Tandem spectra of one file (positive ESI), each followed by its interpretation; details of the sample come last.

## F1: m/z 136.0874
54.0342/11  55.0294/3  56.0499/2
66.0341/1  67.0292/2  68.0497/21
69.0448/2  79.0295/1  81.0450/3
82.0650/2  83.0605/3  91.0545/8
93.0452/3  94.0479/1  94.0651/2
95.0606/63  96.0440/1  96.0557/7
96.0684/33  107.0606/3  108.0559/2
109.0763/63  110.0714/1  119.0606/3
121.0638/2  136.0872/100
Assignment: The ion is C7H10N3+. tR 9.8 min.
Fragment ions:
  136.0872: precursor
  119.0606: C7H7N2+ (NH3 lost)
  109.0763: C6H9N2+ (HCN lost)
  107.0606: C6H7N2+ (CH3N lost)
  96.0557: C4H6N3+ (C3H4 lost)
  95.0606: C5H7N2+ (C2H3N lost)
  93.0452: C5H5N2+ (C2H5N lost)
  83.0605: C4H7N2+ (C3H3N lost)
  81.0450: C4H5N2+ (C3H5N lost)
  68.0497: C4H6N+ (C3H4N2 lost)
  55.0294: C2H3N2+ (C5H7N lost)
  54.0342: C3H4N+ (C4H6N2 lost)

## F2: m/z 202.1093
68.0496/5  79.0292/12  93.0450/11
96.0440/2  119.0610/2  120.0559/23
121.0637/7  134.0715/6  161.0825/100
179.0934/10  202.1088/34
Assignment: The ion is C10H12N5+. tR 9.8 min.
Fragment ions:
  202.1088: precursor
  161.0825: C8H9N4+ (C2H3N lost)
  134.0715: C7H8N3+ (C3H4N2 lost)
  120.0559: C6H6N3+ (C4H6N2 lost)
  93.0450: C5H5N2+
  79.0292: C4H3N2+
  68.0496: C4H6N+

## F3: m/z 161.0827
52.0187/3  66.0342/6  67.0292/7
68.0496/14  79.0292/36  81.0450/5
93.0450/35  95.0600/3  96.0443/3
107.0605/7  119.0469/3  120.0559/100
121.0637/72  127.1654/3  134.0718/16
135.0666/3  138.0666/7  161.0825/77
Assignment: The ion is C8H9N4+. tR 9.8 min.
Fragment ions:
  161.0825: precursor
  134.0718: C7H8N3+ (HCN lost)
  121.0637: C6H7N3+•
  120.0559: C6H6N3+ (C2H3N lost)
  107.0605: C6H7N2+ (C2H2N2 lost)
  93.0450: C5H5N2+ (C3H4N2 lost)
  81.0450: C4H5N2+ (C4H4N2 lost)
  79.0292: C4H3N2+ (C4H6N2 lost)
  68.0496: C4H6N+ (C4H3N3 lost)
  67.0292: C3H3N2+ (C5H6N2 lost)
  66.0342: C4H4N+ (C4H5N3 lost)

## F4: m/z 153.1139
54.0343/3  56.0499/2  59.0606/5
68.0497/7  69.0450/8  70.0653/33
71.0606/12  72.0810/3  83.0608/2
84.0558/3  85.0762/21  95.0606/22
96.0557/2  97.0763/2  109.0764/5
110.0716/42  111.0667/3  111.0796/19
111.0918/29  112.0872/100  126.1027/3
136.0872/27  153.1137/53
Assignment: The ion is C7H13N4+. tR 9.8 min.
Fragment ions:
  153.1137: precursor
  136.0872: C7H10N3+ (NH3 lost)
  112.0872: C5H10N3+ (C2H3N lost)
  111.0918: C6H11N2+ (CH2N2 lost)
  110.0716: C5H8N3+ (C2H5N lost)
  109.0764: C6H9N2+ (CH4N2 lost)
  95.0606: C5H7N2+ (C2H6N2 lost)
  85.0762: C4H9N2+ (C3H4N2 lost)
  71.0606: C3H7N2+ (C4H6N2 lost)
  70.0653: C4H8N+ (C3H5N3 lost)
  69.0450: C3H5N2+ (C4H8N2 lost)
  68.0497: C4H6N+ (C3H7N3 lost)
  59.0606: C2H7N2+ (C5H6N2 lost)

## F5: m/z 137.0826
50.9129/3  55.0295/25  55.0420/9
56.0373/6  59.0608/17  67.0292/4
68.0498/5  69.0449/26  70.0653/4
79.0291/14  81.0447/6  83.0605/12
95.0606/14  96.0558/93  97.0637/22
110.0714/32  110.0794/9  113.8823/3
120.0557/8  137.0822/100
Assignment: The ion is C6H9N4+. tR 9.8 min.
Fragment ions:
  137.0822: precursor
  120.0557: C6H6N3+ (NH3 lost)
  110.0714: C5H8N3+ (HCN lost)
  96.0558: C4H6N3+ (C2H3N lost)
  95.0606: C5H7N2+ (CH2N2 lost)
  83.0605: C4H7N2+ (C2H2N2 lost)
  81.0447: C4H5N2+ (C2H4N2 lost)
  79.0291: C4H3N2+ (C2H6N2 lost)
  69.0449: C3H5N2+ (C3H4N2 lost)
  68.0498: C4H6N+ (C2H3N3 lost)
  67.0292: C3H3N2+ (C3H6N2 lost)
  59.0608: C2H7N2+ (C4H2N2 lost)
  55.0295: C2H3N2+ (C4H6N2 lost)

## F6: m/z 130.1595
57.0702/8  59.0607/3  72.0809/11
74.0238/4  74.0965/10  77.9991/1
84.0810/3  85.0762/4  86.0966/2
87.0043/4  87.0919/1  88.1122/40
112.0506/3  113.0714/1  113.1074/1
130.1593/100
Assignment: The ion is C8H20N+. Likely class: Organonitrogen compounds. tR 9.8 min.
Fragment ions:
  130.1593: precursor
  88.1122: C5H14N+ (C3H6 lost)
  86.0966: C5H12N+ (C3H8 lost)
  74.0965: C4H12N+ (C4H8 lost)
  72.0809: C4H10N+ (C4H10 lost)
  57.0702: C4H9+ (C4H11N lost)

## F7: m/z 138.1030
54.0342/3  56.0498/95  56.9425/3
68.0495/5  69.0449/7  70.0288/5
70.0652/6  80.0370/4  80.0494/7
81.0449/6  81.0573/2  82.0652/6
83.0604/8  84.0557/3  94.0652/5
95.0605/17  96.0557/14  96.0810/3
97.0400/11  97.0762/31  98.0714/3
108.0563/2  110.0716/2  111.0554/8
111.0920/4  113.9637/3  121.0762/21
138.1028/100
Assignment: The ion is C7H12N3+. tR 9.8 min.
Fragment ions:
  138.1028: precursor
  121.0762: C7H9N2+ (NH3 lost)
  111.0920: C6H11N2+ (HCN lost)
  97.0762: C5H9N2+ (C2H3N lost)
  96.0557: C4H6N3+ (C3H6 lost)
  95.0605: C5H7N2+ (C2H5N lost)
  94.0652: C6H8N+ (CH4N2 lost)
  83.0604: C4H7N2+ (C3H5N lost)
  82.0652: C5H8N+ (C2H4N2 lost)
  81.0449: C4H5N2+ (C3H7N lost)
  80.0494: C5H6N+ (C2H6N2 lost)
  70.0652: C4H8N+ (C3H4N2 lost)
  69.0449: C3H5N2+ (C4H7N lost)
  68.0495: C4H6N+ (C3H6N2 lost)
  56.0498: C3H6N+ (C4H6N2 lost)

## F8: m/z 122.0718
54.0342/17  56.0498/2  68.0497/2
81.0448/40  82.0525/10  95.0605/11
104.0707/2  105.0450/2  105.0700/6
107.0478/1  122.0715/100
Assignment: The ion is C6H8N3+. tR 9.9 min.
Fragment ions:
  122.0715: precursor
  105.0450: C6H5N2+ (NH3 lost)
  95.0605: C5H7N2+ (HCN lost)
  81.0448: C4H5N2+ (C2H3N lost)
  68.0497: C4H6N+ (C2H2N2 lost)
  56.0498: C3H6N+ (C3H2N2 lost)
  54.0342: C3H4N+ (C3H4N2 lost)

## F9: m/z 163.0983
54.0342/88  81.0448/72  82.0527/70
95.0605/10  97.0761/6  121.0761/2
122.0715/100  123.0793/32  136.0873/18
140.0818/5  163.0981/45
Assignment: The ion is C8H11N4+. tR 9.9 min.
Fragment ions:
  163.0981: precursor
  136.0873: C7H10N3+ (HCN lost)
  123.0793: C6H9N3+•
  122.0715: C6H8N3+ (C2H3N lost)
  97.0761: C5H9N2+ (C3H2N2 lost)
  95.0605: C5H7N2+ (C3H4N2 lost)
  81.0448: C4H5N2+ (C4H6N2 lost)
  54.0342: C3H4N+

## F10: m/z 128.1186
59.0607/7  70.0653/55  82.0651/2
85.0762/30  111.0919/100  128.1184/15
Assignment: The ion is C6H14N3+. tR 9.9 min.
Structure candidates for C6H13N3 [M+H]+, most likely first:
  2-(2-methyl-4,5-dihydroimidazol-1-yl)ethanamine, CC1=NCCN1CCN 10%
  none of these 90%
Fragment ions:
  128.1184: precursor
  111.0919: C6H11N2+ (NH3 lost)
  85.0762: C4H9N2+ (C2H5N lost)
  70.0653: C4H8N+ (C2H6N2 lost)
  59.0607: C2H7N2+ (C4H7N lost)

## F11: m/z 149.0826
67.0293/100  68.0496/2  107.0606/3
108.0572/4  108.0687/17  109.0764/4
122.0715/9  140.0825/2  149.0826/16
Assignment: The ion is C7H9N4+. tR 9.9 min.
Fragment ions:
  149.0826: precursor
  122.0715: C6H8N3+ (HCN lost)
  109.0764: C6H9N2+ (CN2 lost)
  108.0687: C6H8N2+•
  67.0293: C3H3N2+ (C4H6N2 lost)

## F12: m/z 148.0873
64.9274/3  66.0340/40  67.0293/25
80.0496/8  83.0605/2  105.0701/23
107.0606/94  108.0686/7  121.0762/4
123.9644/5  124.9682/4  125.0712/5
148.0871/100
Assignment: The ion is C8H10N3+. tR 9.9 min.
Fragment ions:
  148.0871: precursor
  107.0606: C6H7N2+ (C2H3N lost)
  80.0496: C5H6N+ (C3H4N2 lost)
  67.0293: C3H3N2+ (C5H7N lost)
  66.0340: C4H4N+ (C4H6N2 lost)

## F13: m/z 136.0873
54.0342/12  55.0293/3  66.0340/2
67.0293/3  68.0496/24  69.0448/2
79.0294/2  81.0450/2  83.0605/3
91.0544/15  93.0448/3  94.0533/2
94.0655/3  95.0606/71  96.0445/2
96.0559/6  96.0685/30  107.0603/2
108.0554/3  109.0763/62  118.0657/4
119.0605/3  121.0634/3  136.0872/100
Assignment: The ion is C7H10N3+. tR 9.9 min.
Fragment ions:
  136.0872: precursor
  119.0605: C7H7N2+ (NH3 lost)
  109.0763: C6H9N2+ (HCN lost)
  96.0559: C4H6N3+ (C3H4 lost)
  95.0606: C5H7N2+ (C2H3N lost)
  94.0655: C6H8N+ (CH2N2 lost)
  83.0605: C4H7N2+ (C3H3N lost)
  68.0496: C4H6N+ (C3H4N2 lost)
  67.0293: C3H3N2+ (C4H7N lost)
  54.0342: C3H4N+ (C4H6N2 lost)

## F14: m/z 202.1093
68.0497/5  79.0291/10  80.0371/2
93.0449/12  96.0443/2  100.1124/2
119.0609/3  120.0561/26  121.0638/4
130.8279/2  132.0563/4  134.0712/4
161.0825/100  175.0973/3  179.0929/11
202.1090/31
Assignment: The ion is C10H12N5+. tR 9.9 min.
Fragment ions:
  202.1090: precursor
  161.0825: C8H9N4+ (C2H3N lost)
  134.0712: C7H8N3+ (C3H4N2 lost)
  120.0561: C6H6N3+ (C4H6N2 lost)
  93.0449: C5H5N2+
  79.0291: C4H3N2+
  68.0497: C4H6N+

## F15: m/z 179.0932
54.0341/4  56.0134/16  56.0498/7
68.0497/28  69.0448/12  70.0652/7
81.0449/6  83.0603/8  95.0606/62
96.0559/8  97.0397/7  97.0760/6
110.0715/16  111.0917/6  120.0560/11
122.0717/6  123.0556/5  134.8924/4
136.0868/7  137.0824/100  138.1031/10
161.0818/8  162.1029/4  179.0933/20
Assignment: The ion is C8H11N4O+. tR 9.9 min.
Fragment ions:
  179.0933: precursor
  161.0818: C8H9N4+ (H2O lost)
  137.0824: C6H9N4+ (C2H2O lost)
  136.0868: C7H10N3+ (HNCO lost)
  123.0556: C6H7N2O+ (C2H4N2 lost)
  122.0717: C6H8N3+ (C2H3NO lost)
  120.0560: C6H6N3+ (C2H5NO lost)
  111.0917: C6H11N2+ (C2N2O lost)
  110.0715: C5H8N3+ (C3H3NO lost)
  97.0760: C5H9N2+ (C3H2N2O lost)
  97.0397: C4H5N2O+ (C4H6N2 lost)
  96.0559: C4H6N3+ (C4H5NO lost)
  95.0606: C5H7N2+ (C3H4N2O lost)
  83.0603: C4H7N2+ (C4H4N2O lost)
  81.0449: C4H5N2+ (C4H6N2O lost)
  70.0652: C4H8N+
  69.0448: C3H5N2+
  68.0497: C4H6N+
  56.0498: C3H6N+
  56.0134: C2H2NO+

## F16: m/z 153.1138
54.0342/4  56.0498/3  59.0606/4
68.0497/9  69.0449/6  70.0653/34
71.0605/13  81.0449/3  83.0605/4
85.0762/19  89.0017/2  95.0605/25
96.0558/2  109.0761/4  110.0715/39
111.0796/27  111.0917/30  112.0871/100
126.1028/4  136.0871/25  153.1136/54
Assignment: The ion is C7H13N4+. tR 9.9 min.
Fragment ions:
  153.1136: precursor
  136.0871: C7H10N3+ (NH3 lost)
  112.0871: C5H10N3+ (C2H3N lost)
  111.0917: C6H11N2+ (CH2N2 lost)
  110.0715: C5H8N3+ (C2H5N lost)
  95.0605: C5H7N2+ (C2H6N2 lost)
  85.0762: C4H9N2+ (C3H4N2 lost)
  71.0605: C3H7N2+ (C4H6N2 lost)
  70.0653: C4H8N+ (C3H5N3 lost)
  69.0449: C3H5N2+ (C4H8N2 lost)
  68.0497: C4H6N+ (C3H7N3 lost)
  59.0606: C2H7N2+ (C5H6N2 lost)
  54.0342: C3H4N+ (C4H9N3 lost)

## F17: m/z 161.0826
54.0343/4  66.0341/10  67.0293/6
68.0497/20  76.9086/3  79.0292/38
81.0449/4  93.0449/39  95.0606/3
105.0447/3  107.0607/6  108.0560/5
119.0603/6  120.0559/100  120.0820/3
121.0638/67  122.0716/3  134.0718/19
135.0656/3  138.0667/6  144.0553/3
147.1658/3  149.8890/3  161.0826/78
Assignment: The ion is C8H9N4+. tR 9.9 min.
Fragment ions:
  161.0826: precursor
  134.0718: C7H8N3+ (HCN lost)
  121.0638: C6H7N3+•
  120.0559: C6H6N3+ (C2H3N lost)
  119.0603: C7H7N2+ (CH2N2 lost)
  108.0560: C5H6N3+ (C3H3N lost)
  107.0607: C6H7N2+ (C2H2N2 lost)
  93.0449: C5H5N2+ (C3H4N2 lost)
  81.0449: C4H5N2+ (C4H4N2 lost)
  79.0292: C4H3N2+ (C4H6N2 lost)
  68.0497: C4H6N+ (C4H3N3 lost)
  67.0293: C3H3N2+ (C5H6N2 lost)
  66.0341: C4H4N+ (C4H5N3 lost)
  54.0343: C3H4N+

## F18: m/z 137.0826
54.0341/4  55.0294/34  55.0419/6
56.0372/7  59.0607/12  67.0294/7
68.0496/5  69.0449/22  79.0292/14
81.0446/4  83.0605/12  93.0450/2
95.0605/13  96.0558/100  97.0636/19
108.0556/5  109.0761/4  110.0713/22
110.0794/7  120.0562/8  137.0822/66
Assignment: The ion is C6H9N4+. tR 9.9 min.
Fragment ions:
  137.0822: precursor
  120.0562: C6H6N3+ (NH3 lost)
  110.0713: C5H8N3+ (HCN lost)
  108.0556: C5H6N3+ (CH3N lost)
  96.0558: C4H6N3+ (C2H3N lost)
  95.0605: C5H7N2+ (CH2N2 lost)
  83.0605: C4H7N2+ (C2H2N2 lost)
  81.0446: C4H5N2+ (C2H4N2 lost)
  79.0292: C4H3N2+ (C2H6N2 lost)
  69.0449: C3H5N2+ (C3H4N2 lost)
  68.0496: C4H6N+ (C2H3N3 lost)
  67.0294: C3H3N2+ (C3H6N2 lost)
  59.0607: C2H7N2+ (C4H2N2 lost)
  55.0294: C2H3N2+ (C4H6N2 lost)
  54.0341: C3H4N+ (C3H5N3 lost)

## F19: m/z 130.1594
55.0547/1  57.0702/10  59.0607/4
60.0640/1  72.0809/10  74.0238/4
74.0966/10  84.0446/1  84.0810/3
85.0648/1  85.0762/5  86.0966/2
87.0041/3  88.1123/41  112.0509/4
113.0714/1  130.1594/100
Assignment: The ion is C8H20N+. Likely class: Organonitrogen compounds. tR 9.9 min.
Fragment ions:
  130.1594: precursor
  88.1123: C5H14N+ (C3H6 lost)
  86.0966: C5H12N+ (C3H8 lost)
  74.0966: C4H12N+ (C4H8 lost)
  72.0809: C4H10N+ (C4H10 lost)
  57.0702: C4H9+ (C4H11N lost)

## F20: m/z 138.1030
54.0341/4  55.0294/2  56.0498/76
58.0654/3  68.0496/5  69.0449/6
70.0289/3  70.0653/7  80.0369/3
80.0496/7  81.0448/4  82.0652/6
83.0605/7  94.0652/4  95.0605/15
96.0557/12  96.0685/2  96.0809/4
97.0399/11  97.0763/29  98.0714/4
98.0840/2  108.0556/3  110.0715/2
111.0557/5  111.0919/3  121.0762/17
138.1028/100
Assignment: The ion is C7H12N3+. tR 9.9 min.
Fragment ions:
  138.1028: precursor
  121.0762: C7H9N2+ (NH3 lost)
  98.0714: C4H8N3+ (C3H4 lost)
  97.0763: C5H9N2+ (C2H3N lost)
  96.0809: C6H10N+ (CH2N2 lost)
  96.0557: C4H6N3+ (C3H6 lost)
  95.0605: C5H7N2+ (C2H5N lost)
  94.0652: C6H8N+ (CH4N2 lost)
  83.0605: C4H7N2+ (C3H5N lost)
  82.0652: C5H8N+ (C2H4N2 lost)
  81.0448: C4H5N2+ (C3H7N lost)
  80.0496: C5H6N+ (C2H6N2 lost)
  70.0653: C4H8N+ (C3H4N2 lost)
  69.0449: C3H5N2+ (C4H7N lost)
  68.0496: C4H6N+ (C3H6N2 lost)
  56.0498: C3H6N+ (C4H6N2 lost)
  54.0341: C3H4N+ (C4H8N2 lost)

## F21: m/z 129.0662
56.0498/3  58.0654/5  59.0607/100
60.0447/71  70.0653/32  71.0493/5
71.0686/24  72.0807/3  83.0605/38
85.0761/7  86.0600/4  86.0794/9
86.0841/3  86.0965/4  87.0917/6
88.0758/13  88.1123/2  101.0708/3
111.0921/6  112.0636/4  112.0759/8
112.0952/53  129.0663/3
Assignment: The ion is C5H9N2O2+. tR 9.9 min.
Fragment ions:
  129.0663: precursor
  85.0761: C4H9N2+ (CO2 lost)
  83.0605: C4H7N2+ (CH2O2 lost)
  71.0493: C4H7O+ (CH2N2O lost)
  70.0653: C4H8N+ (CHNO2 lost)
  60.0447: C2H6NO+ (C3H3NO lost)
  59.0607: C2H7N2+ (C3H2O2 lost)
  58.0654: C3H8N+ (C2HNO2 lost)

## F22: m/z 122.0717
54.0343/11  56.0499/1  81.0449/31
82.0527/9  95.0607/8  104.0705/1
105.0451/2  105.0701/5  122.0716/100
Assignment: The ion is C6H8N3+. tR 9.9 min.
Fragment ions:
  122.0716: precursor
  105.0451: C6H5N2+ (NH3 lost)
  95.0607: C5H7N2+ (HCN lost)
  81.0449: C4H5N2+ (C2H3N lost)
  54.0343: C3H4N+ (C3H4N2 lost)

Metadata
Species: Mus musculus
Instrument: Q Exactive
Study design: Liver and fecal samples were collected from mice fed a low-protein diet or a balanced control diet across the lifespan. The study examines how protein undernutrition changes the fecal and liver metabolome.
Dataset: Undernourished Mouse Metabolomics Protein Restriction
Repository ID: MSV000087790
